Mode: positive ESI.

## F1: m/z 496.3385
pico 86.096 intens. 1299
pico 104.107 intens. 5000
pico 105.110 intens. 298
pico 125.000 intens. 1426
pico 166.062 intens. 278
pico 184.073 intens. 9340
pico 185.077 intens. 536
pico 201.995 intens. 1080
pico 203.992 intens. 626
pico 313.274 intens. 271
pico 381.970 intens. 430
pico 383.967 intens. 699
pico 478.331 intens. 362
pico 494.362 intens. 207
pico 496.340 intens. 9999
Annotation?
Lipid: LPC 16:0 (C24H50NO7P, [M+H]+). Branching and the place of the chain on the backbone are not determined. Retention time: 595 s.
Annotated peaks: 496.340 = precursor; 184.073 = C5H15NO4P+; 125.000 = C2H6O4P+; 104.107 = C5H14NO+; 86.096 = C5H12N+

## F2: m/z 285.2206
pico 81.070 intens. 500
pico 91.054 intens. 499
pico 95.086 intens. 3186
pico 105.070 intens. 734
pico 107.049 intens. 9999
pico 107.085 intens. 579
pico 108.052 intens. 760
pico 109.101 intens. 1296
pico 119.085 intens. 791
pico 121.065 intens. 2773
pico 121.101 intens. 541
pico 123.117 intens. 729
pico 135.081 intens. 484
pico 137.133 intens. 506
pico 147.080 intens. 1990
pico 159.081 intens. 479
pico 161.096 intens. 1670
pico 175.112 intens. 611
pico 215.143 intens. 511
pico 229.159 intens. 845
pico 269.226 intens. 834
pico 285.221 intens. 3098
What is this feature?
Ion formula C20H29O+; adduct and structure open. Retention time: 605 s.
Annotated peaks: 285.221 = precursor; 215.143 = C15H19O+ (loss of C5H10); 161.096 = C11H13O+; 159.081 = C11H11O+; 147.080 = C10H11O+; 137.133 = C10H17+; 135.081 = C9H11O+; 123.117 = C9H15+; 121.101 = C9H13+; 121.065 = C8H9O+; 119.085 = C9H11+; 109.101 = C8H13+; 107.085 = C8H11+; 107.049 = C7H7O+; 105.070 = C8H9+; 95.086 = C7H11+; 91.054 = C7H7+; 81.070 = C6H9+

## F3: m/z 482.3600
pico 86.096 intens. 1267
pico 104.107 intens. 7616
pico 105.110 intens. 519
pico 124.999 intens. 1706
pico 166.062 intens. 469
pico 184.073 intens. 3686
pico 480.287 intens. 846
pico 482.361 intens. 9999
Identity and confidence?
Lipid LPC O-16:0 (C24H52NO6P, [M+H]+); chains and positions are not fixed. Retention time: 605 s.
Annotated peaks: 482.361 = precursor; 184.073 = C5H15NO4P+; 166.062 = C5H13NO3P+; 124.999 = C2H6O4P+; 104.107 = C5H14NO+; 86.096 = C5H12N+

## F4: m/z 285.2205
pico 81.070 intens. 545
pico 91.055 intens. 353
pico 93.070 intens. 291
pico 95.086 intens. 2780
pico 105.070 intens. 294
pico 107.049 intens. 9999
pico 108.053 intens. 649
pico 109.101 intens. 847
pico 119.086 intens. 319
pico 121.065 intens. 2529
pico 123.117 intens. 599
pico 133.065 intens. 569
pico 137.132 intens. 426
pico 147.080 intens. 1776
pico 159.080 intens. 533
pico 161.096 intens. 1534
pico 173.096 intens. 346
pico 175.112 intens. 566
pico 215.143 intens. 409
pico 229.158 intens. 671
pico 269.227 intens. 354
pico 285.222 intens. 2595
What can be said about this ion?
Ion formula C20H29O+; adduct and structure open. Retention time: 608 s.
Annotated peaks: 285.222 = precursor; 229.158 = C16H21O+ (loss of C4H8); 215.143 = C15H19O+ (loss of C5H10); 175.112 = C12H15O+; 161.096 = C11H13O+; 159.080 = C11H11O+; 147.080 = C10H11O+; 137.132 = C10H17+; 133.065 = C9H9O+; 123.117 = C9H15+; 121.065 = C8H9O+; 109.101 = C8H13+; 107.049 = C7H7O+; 95.086 = C7H11+; 81.070 = C6H9+

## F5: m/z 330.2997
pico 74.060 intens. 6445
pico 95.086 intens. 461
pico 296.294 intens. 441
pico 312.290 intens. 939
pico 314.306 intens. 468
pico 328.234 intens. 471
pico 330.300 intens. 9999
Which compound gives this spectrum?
Ion formula C19H40NO3+; adduct and structure open. Retention time: 608 s.
Annotated peaks: 330.300 = precursor; 312.290 = C19H38NO2+ (loss of H2O); 95.086 = C7H11+; 74.060 = C3H8NO+

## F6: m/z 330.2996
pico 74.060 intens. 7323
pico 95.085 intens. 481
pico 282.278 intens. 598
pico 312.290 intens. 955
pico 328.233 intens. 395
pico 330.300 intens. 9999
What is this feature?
Ion formula C19H40NO3+; adduct and structure open. Retention time: 610 s.
Annotated peaks: 330.300 = precursor; 312.290 = C19H38NO2+ (loss of H2O); 282.278 = C18H36NO+ (loss of CH4O2); 95.085 = C7H11+; 74.060 = C3H8NO+

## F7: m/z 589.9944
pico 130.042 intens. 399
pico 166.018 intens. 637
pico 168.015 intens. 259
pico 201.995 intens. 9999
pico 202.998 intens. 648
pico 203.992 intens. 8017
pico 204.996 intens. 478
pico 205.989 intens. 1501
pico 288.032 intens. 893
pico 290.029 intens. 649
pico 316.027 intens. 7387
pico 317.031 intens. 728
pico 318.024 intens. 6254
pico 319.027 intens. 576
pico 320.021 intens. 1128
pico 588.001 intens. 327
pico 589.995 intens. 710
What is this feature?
Unassigned. Retention time: 611 s.

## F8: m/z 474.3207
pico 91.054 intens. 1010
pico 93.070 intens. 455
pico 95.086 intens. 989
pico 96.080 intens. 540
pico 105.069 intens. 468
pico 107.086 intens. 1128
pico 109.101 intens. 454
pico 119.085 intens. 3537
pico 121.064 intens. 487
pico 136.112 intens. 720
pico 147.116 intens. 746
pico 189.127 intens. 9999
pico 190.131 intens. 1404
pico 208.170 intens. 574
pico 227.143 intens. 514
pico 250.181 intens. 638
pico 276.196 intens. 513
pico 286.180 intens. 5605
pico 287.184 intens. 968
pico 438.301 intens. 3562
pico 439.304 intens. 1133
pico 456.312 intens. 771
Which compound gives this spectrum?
Ion formula C28H44NO5+; adduct and structure open. Retention time: 611 s.
Annotated peaks: 456.312 = C28H42NO4+ (loss of H2O); 438.301 = C28H40NO3+ (loss of 2 H2O); 286.180 = C18H24NO2+; 276.196 = C17H26NO2+; 250.181 = C15H24NO2+; 227.143 = C16H19O+; 208.170 = C13H22NO+; 189.127 = C13H17O+; 147.116 = C11H15+; 136.112 = C9H14N+; 121.064 = C8H9O+; 119.085 = C9H11+; 109.101 = C8H13+; 107.086 = C8H11+; 105.069 = C8H9+; 96.080 = C6H10N+; 95.086 = C7H11+; 93.070 = C7H9+; 91.054 = C7H7+

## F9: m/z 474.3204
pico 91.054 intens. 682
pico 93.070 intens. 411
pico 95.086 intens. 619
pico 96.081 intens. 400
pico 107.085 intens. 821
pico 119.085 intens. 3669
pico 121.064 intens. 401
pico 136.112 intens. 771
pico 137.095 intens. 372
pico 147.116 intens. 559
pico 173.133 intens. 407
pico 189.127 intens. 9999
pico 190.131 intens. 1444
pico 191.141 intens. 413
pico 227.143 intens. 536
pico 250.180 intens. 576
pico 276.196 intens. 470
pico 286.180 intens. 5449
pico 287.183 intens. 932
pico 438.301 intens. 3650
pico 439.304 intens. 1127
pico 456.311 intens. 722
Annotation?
Ion formula C28H44NO5+; adduct and structure open. Retention time: 612 s.
Annotated peaks: 456.311 = C28H42NO4+ (loss of H2O); 438.301 = C28H40NO3+ (loss of 2 H2O); 286.180 = C18H24NO2+; 276.196 = C17H26NO2+; 250.180 = C15H24NO2+; 227.143 = C16H19O+; 191.141 = C13H19O+; 189.127 = C13H17O+; 173.133 = C13H17+; 147.116 = C11H15+; 136.112 = C9H14N+; 121.064 = C8H9O+; 119.085 = C9H11+; 107.085 = C8H11+; 96.081 = C6H10N+; 95.086 = C7H11+; 93.070 = C7H9+; 91.054 = C7H7+

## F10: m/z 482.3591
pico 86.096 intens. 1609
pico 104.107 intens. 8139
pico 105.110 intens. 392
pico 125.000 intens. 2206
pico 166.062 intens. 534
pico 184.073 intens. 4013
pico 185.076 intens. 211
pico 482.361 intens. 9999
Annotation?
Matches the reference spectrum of LPC O-16:0: C24H52NO6P, ion [M+H]+. Retention time: 613 s.
Annotated peaks: 482.361 = precursor; 184.073 = C5H15NO4P+; 166.062 = C5H13NO3P+; 125.000 = C2H6O4P+; 104.107 = C5H14NO+; 86.096 = C5H12N+

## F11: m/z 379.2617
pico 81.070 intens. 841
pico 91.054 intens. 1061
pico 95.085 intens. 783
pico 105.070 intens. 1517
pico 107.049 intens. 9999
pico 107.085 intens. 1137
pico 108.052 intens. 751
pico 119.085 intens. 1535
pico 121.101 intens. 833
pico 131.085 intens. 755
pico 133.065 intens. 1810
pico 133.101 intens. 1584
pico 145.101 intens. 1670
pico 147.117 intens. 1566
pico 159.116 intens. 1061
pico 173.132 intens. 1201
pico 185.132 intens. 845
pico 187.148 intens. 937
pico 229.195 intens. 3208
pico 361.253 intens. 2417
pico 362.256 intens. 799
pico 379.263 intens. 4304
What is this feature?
Ion formula probably C26H35O2+. Retention time: 613 s.
Annotated peaks: 379.263 = precursor; 361.253 = C26H33O+ (loss of H2O); 229.195 = C17H25+; 187.148 = C14H19+; 185.132 = C14H17+; 173.132 = C13H17+; 159.116 = C12H15+; 147.117 = C11H15+; 145.101 = C11H13+; 133.101 = C10H13+; 133.065 = C9H9O+; 131.085 = C10H11+; 121.101 = C9H13+; 119.085 = C9H11+; 107.085 = C8H11+; 107.049 = C7H7O+; 105.070 = C8H9+; 95.085 = C7H11+; 91.054 = C7H7+; 81.070 = C6H9+

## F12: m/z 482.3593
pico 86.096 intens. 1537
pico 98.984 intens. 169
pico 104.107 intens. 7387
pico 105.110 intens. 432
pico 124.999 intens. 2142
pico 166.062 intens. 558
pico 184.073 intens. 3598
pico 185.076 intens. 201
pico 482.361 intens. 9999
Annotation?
LPC O-16:0, C24H52NO6P, [M+H]+ (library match). Retention time: 615 s.
Annotated peaks: 482.361 = precursor; 184.073 = C5H15NO4P+; 166.062 = C5H13NO3P+; 124.999 = C2H6O4P+; 104.107 = C5H14NO+; 98.984 = H4O4P+; 86.096 = C5H12N+

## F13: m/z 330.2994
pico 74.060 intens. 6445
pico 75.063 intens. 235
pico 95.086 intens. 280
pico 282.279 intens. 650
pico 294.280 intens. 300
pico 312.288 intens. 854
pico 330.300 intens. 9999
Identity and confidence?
Ion formula C19H40NO3+; adduct and structure open. Retention time: 618 s.
Annotated peaks: 330.300 = precursor; 312.288 = C19H38NO2+ (loss of H2O); 294.280 = C19H36NO+ (loss of 2 H2O); 282.279 = C18H36NO+ (loss of CH4O2); 95.086 = C7H11+; 74.060 = C3H8NO+

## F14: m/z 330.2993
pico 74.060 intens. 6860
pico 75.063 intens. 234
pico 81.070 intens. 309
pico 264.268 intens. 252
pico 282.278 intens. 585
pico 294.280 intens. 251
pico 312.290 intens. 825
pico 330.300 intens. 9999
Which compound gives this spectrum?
Ion formula C19H40NO3+; adduct and structure open. Retention time: 620 s.
Annotated peaks: 330.300 = precursor; 312.290 = C19H38NO2+ (loss of H2O); 282.278 = C18H36NO+ (loss of CH4O2); 81.070 = C6H9+; 74.060 = C3H8NO+

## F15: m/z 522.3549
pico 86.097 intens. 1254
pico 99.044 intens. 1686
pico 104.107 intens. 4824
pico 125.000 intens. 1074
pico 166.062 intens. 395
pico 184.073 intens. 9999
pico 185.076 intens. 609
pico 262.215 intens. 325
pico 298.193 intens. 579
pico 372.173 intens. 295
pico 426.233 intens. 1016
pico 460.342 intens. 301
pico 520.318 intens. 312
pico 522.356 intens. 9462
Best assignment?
Fragments are those of a lysophosphatidylcholine. Mass fits LPC 18:1, C26H52NO7P, as [M+H]+. The chain is known only by its carbons and double bonds. Retention time: 622 s.
Annotated peaks: 522.356 = precursor; 184.073 = C5H15NO4P+; 125.000 = C2H6O4P+; 104.107 = C5H14NO+; 99.044 = C5H7O2+; 86.097 = C5H12N+

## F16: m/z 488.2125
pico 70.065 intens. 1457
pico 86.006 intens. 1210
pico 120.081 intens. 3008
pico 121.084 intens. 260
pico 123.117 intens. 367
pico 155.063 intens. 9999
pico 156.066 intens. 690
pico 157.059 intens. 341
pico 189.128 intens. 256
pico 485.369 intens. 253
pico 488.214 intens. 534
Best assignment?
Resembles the [M+H]+ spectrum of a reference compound (C#CCCCC(=CCl)CCC(C)C(=O)N=C(C(=O)N1CCCC1c1nccs1)C(C)C, m/z 462.1977); the precursor differs by +C2H2. So [M+H]+ of C26H34ClN3O2S. Treat the relationship as a lead only. Retention time: 622 s.
Annotated peaks: 488.214 = precursor; 155.063 = C7H11N2S+; 86.006 = C3H4NS+; 70.065 = C4H8N+

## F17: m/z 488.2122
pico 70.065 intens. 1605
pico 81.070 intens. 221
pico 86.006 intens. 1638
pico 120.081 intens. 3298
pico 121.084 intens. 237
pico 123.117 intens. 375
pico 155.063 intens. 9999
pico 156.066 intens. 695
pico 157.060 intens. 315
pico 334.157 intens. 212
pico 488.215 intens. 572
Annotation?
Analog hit: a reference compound | C#CCCCC(=CCl)CCC(C)C(=O)N=C(C(=O)N1CCCC1c1nccs1)C(C)C | [M+H]+ | delta +26.0157 | +C2H2. Ion C26H35ClN3O2S+, neutral C26H34ClN3O2S. The formula is firmer than the structure. Retention time: 623 s.
Annotated peaks: 488.215 = precursor; 155.063 = C7H11N2S+; 86.006 = C3H4NS+; 70.065 = C4H8N+

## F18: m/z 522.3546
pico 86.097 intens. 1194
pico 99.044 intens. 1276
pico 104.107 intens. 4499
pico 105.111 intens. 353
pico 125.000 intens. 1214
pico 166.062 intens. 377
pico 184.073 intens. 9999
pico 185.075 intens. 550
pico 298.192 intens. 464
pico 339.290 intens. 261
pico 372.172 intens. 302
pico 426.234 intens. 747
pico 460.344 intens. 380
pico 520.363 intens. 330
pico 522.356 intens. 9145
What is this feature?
lysophosphatidylcholine; LPC 18:1; C26H52NO7P; [M+H]+. Retention time: 624 s.
Annotated peaks: 522.356 = precursor; 184.073 = C5H15NO4P+; 125.000 = C2H6O4P+; 104.107 = C5H14NO+; 99.044 = C5H7O2+; 86.097 = C5H12N+

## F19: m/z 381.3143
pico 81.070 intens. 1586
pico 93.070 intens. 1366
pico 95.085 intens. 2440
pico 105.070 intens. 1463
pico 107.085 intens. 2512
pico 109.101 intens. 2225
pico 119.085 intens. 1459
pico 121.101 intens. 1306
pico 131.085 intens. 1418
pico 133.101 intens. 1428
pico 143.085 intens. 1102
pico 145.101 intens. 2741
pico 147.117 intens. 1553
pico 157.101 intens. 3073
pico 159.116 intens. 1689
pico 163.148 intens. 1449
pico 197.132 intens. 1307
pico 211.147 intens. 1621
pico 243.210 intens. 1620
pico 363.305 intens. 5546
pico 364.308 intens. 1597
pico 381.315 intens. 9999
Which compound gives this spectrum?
Ion formula C27H41O+; adduct and structure open. Class: Steroids and steroid derivatives. Retention time: 628 s.
Annotated peaks: 381.315 = precursor; 363.305 = C27H39+ (loss of H2O); 243.210 = C18H27+; 211.147 = C16H19+; 197.132 = C15H17+; 163.148 = C12H19+; 159.116 = C12H15+; 157.101 = C12H13+; 147.117 = C11H15+; 145.101 = C11H13+; 143.085 = C11H11+; 133.101 = C10H13+; 131.085 = C10H11+; 121.101 = C9H13+; 119.085 = C9H11+; 109.101 = C8H13+; 107.085 = C8H11+; 105.070 = C8H9+; 95.085 = C7H11+; 93.070 = C7H9+; 81.070 = C6H9+
Ranked candidates for C27H44O3 [M+H-2H2O]+: CC(CC=CC(C)(C)O)C1CCC2C3CC=C4CC(O)CC(O)C4(C)C3CCC12C (10%); Calcitriol, C=C1C(=CC=C2CCCC3(C)C2CCC3C(C)CCCC(C)(C)O)CC(O)CC1O (7%); none of these (83%)

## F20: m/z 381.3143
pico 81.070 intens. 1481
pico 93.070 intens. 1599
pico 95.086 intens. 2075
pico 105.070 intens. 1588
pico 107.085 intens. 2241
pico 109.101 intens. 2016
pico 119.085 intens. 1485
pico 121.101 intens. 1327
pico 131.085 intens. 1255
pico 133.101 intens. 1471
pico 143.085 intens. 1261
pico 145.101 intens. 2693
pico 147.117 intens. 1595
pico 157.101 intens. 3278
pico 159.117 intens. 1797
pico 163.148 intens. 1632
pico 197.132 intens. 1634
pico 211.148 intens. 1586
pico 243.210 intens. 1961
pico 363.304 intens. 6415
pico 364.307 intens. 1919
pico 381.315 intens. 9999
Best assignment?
Ion formula C27H41O+; adduct and structure open. Class: Steroids and steroid derivatives. Retention time: 630 s.
Annotated peaks: 381.315 = precursor; 363.304 = C27H39+ (loss of H2O); 243.210 = C18H27+; 211.148 = C16H19+; 197.132 = C15H17+; 163.148 = C12H19+; 159.117 = C12H15+; 157.101 = C12H13+; 147.117 = C11H15+; 145.101 = C11H13+; 143.085 = C11H11+; 133.101 = C10H13+; 131.085 = C10H11+; 121.101 = C9H13+; 119.085 = C9H11+; 109.101 = C8H13+; 107.085 = C8H11+; 105.070 = C8H9+; 95.086 = C7H11+; 93.070 = C7H9+; 81.070 = C6H9+
Ranked candidates for C27H44O3 [M+H-2H2O]+: CC(CC=CC(C)(C)O)C1CCC2C3CC=C4CC(O)CC(O)C4(C)C3CCC12C (10%); Calcitriol, C=C1C(=CC=C2CCCC3(C)C2CCC3C(C)CCCC(C)(C)O)CC(O)CC1O (7%); none of these (83%)

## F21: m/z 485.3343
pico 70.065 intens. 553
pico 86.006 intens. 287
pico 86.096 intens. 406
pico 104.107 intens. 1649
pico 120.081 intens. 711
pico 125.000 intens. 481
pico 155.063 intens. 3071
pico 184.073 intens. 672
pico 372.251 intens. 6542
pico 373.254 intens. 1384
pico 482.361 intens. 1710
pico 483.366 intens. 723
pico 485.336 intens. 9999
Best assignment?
Ion formula C27H46N2NaO4+; adduct and structure open. Another ion of the same compound would help confirm this. Retention time: 639 s.
Annotated peaks: 485.336 = precursor; 184.073 = C10H11NNaO+; 120.081 = C8H10N+; 104.107 = C5H14NO+; 86.096 = C5H12N+; 70.065 = C4H8N+

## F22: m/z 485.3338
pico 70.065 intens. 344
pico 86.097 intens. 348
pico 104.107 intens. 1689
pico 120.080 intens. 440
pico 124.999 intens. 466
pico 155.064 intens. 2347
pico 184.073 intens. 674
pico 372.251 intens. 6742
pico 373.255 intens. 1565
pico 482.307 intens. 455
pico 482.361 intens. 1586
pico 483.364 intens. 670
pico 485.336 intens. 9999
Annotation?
Ion formula C27H46N2NaO4+; adduct and structure open. Another ion of the same compound would help confirm this. Retention time: 641 s.
Annotated peaks: 485.336 = precursor; 184.073 = C10H11NNaO+; 120.080 = C8H10N+; 104.107 = C5H14NO+; 86.097 = C5H12N+; 70.065 = C4H8N+

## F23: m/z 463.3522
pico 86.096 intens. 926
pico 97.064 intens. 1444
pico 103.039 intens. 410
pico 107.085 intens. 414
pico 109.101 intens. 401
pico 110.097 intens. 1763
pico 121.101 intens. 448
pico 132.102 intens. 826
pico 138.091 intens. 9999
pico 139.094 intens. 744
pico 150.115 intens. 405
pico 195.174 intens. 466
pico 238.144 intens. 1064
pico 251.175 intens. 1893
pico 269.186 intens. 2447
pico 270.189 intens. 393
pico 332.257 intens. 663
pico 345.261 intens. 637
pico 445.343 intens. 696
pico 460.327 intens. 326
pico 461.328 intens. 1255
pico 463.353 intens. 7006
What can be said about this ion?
Ion formula C27H47N2O4+; adduct and structure open. Class: Peptidomimetics. Retention time: 641 s.
Annotated peaks: 463.353 = precursor; 445.343 = C27H45N2O3+ (loss of H2O); 332.257 = C21H34NO2+; 269.186 = C14H25N2O3+; 251.175 = C14H23N2O2+; 238.144 = C13H20NO3+; 195.174 = C13H23O+; 138.091 = C8H12NO+; 132.102 = C6H14NO2+; 121.101 = C9H13+; 110.097 = C7H12N+; 109.101 = C8H13+; 107.085 = C8H11+; 103.039 = C4H7O3+; 97.064 = C6H9O+; 86.096 = C5H12N+

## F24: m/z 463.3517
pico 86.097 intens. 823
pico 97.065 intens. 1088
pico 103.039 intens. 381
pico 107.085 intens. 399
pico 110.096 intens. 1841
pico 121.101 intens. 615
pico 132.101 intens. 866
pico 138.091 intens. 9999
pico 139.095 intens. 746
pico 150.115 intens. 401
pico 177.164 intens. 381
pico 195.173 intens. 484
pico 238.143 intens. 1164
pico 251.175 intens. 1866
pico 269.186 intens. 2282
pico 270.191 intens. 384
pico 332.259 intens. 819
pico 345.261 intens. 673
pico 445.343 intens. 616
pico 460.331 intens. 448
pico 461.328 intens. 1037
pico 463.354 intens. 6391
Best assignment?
Ion formula C27H47N2O4+; adduct and structure open. Class: Peptidomimetics. Retention time: 642 s.
Annotated peaks: 463.354 = precursor; 445.343 = C27H45N2O3+ (loss of H2O); 332.259 = C21H34NO2+; 269.186 = C14H25N2O3+; 251.175 = C14H23N2O2+; 238.143 = C13H20NO3+; 195.173 = C13H23O+; 138.091 = C8H12NO+; 132.101 = C6H14NO2+; 121.101 = C9H13+; 110.096 = C7H12N+; 97.065 = C6H9O+; 86.097 = C5H12N+

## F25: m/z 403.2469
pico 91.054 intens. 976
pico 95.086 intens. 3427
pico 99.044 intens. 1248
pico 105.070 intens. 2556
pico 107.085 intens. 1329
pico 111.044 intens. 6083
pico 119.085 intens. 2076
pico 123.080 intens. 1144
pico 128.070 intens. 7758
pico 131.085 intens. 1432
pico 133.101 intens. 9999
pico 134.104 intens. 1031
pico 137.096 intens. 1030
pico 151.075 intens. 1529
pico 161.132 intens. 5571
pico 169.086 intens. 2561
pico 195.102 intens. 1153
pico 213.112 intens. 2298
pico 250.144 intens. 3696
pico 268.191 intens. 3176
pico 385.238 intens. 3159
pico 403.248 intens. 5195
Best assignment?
Ion formula C24H35O5+; adduct and structure open. Retention time: 647 s.
Annotated peaks: 403.248 = precursor; 385.238 = C24H33O4+ (loss of H2O); 213.112 = C11H17O4+; 195.102 = C11H15O3+; 169.086 = C9H13O3+; 161.132 = C12H17+; 151.075 = C9H11O2+; 137.096 = C9H13O+; 133.101 = C10H13+; 131.085 = C10H11+; 123.080 = C8H11O+; 119.085 = C9H11+; 111.044 = C6H7O2+; 107.085 = C8H11+; 105.070 = C8H9+; 99.044 = C5H7O2+; 95.086 = C7H11+; 91.054 = C7H7+

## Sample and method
Sample origin: Callyspongia (sponge)
Method: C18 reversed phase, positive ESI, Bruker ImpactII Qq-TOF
Setting: Solomon Islands
Extract: dichloromethane-methanol (1:1)
Material: frozen sponge tissue
Title: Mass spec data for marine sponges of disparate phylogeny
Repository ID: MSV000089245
